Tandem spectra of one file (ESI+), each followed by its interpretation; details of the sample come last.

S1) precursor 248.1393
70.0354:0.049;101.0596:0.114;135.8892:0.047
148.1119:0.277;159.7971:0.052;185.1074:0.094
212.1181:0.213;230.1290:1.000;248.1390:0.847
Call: Ion C13H18N3O2+, likely [M+H]+ of C13H17N3O2; structure open. Eluted at 2.8 min.
Possible structures for C13H17N3O2 [M+H]+ (probability): 6% OC12ONC(c3ccccn3)C1N1CCC2CC1 | 4% 5-[(3-cyano-4,6-dimethyl-2-pyridinyl)amino]pentanoic acid, Cc1cc(C)c(C#N)c(NCCCCC(=O)O)n1 | 90% something else

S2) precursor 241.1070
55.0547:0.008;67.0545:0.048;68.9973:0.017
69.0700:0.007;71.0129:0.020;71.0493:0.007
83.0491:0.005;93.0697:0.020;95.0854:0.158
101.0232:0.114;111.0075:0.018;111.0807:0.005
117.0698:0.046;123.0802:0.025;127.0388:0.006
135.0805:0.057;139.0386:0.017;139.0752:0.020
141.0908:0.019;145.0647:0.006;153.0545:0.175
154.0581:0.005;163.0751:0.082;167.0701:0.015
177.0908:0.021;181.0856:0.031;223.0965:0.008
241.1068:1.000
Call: Ion C12H17O5+, likely [M+H]+ of C12H16O5; structure open. Eluted at 3.2 min.

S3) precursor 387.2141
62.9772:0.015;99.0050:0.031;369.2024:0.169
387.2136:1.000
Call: Composition C21H32NaO5+; not identified further. Eluted at 3.5 min.

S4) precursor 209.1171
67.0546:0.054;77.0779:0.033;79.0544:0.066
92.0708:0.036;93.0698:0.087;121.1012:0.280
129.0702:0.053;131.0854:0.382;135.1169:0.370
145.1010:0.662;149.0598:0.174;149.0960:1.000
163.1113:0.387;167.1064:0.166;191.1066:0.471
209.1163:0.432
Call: Ion C12H17O3+, likely [M+H]+ of C12H16O3; structure open. Eluted at 2.7 min.

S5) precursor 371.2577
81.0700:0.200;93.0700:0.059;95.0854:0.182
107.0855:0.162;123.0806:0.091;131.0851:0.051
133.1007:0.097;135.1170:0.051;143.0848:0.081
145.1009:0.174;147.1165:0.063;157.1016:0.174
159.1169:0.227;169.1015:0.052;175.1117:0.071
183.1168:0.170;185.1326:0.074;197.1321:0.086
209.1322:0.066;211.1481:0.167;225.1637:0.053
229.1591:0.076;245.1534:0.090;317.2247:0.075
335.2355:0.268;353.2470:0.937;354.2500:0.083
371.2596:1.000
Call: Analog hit: 3a,4b,7a-trihydroxy-5b-cholanoic acid | CC(CCC(=O)O)C1CCC2C3C(O)CC4C(O)C(O)CCC4(C)C3CCC12C | [M+H-2H2O]+ | delta -2.0157 | -H2. That gives C24H35O3+. The scaffold is a hypothesis. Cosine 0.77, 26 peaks. Eluted at 3.6 min.

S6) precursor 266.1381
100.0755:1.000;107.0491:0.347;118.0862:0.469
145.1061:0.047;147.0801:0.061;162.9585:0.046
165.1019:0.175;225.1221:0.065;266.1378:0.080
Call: Composition C14H20NO4+; not identified further. Eluted at 2.8 min.

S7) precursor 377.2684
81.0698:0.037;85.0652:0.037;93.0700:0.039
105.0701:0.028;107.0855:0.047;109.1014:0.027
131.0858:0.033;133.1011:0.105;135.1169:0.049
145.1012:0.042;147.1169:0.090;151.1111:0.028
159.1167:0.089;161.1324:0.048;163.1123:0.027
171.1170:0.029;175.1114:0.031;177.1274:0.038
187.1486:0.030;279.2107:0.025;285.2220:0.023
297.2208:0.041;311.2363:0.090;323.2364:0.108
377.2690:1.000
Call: Composition C23H37O4+; not identified further. Eluted at 3.5 min.

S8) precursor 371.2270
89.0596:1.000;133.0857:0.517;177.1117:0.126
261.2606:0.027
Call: [M+H]+ of C16H34O9: Octaethylene glycol, OCCOCCOCCOCCOCCOCCOCCOCCO. Eluted at 2.4 min.
Possible structures for C16H34O9 [M+H]+ (probability): 92% Octaethylene glycol, OCCOCCOCCOCCOCCOCCOCCOCCO | 8% something else

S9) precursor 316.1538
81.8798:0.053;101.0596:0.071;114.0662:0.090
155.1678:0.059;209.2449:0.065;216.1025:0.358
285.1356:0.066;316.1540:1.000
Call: Composition C18H22NO4+; not identified further. Eluted at 1.3 min.

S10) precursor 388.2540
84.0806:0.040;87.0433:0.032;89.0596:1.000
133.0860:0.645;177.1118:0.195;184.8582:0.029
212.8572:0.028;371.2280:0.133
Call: [M+NH4]+ of C16H34O9: Octaethylene glycol, OCCOCCOCCOCCOCCOCCOCCOCCO. Eluted at 2.5 min.
Possible structures for C16H34O9 [M+NH4]+ (probability): 91% Octaethylene glycol, OCCOCCOCCOCCOCCOCCOCCOCCO | 9% something else

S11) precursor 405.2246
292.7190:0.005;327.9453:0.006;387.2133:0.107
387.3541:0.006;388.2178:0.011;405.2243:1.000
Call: Composition C21H34NaO6+; not identified further. Eluted at 2.9 min.
Possible structures for C21H34O6 [M+Na]+ (probability): 24% Bicycloalternarene B, CC(=CCCC(C)(O)C1CC2=C(CCC(O)C2=O)O1)CCC(O)C(C)(C)O | 6% Bicycloalternarene A, CC(C)=CCCC(C)(O)C(O)CCC(C)(O)C1CC2=C(CCC(O)C2=O)O1 | 70% something else

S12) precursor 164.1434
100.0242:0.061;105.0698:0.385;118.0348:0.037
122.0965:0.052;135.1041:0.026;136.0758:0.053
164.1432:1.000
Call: Ion C11H18N+, likely [M+H]+ of C11H17N; structure open. Eluted at 3.1 min.
Possible structures for C11H17N [M+H]+ (probability): 21% N-(2-phenylethyl)propan-2-amine, CC(C)NCCc1ccccc1 | 79% something else

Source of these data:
Species: Rattus norvegicus
MS platform: Q Exactive
Preparation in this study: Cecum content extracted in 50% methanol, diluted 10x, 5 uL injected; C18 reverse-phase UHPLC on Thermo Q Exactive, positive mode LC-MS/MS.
Material: cecum
Extract: 50% MeOH
Setting: site MI
Method: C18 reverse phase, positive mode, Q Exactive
Project: CMI - SEED - Cecum Metabolomics
Keywords: rat, cecum, SEED, CMI
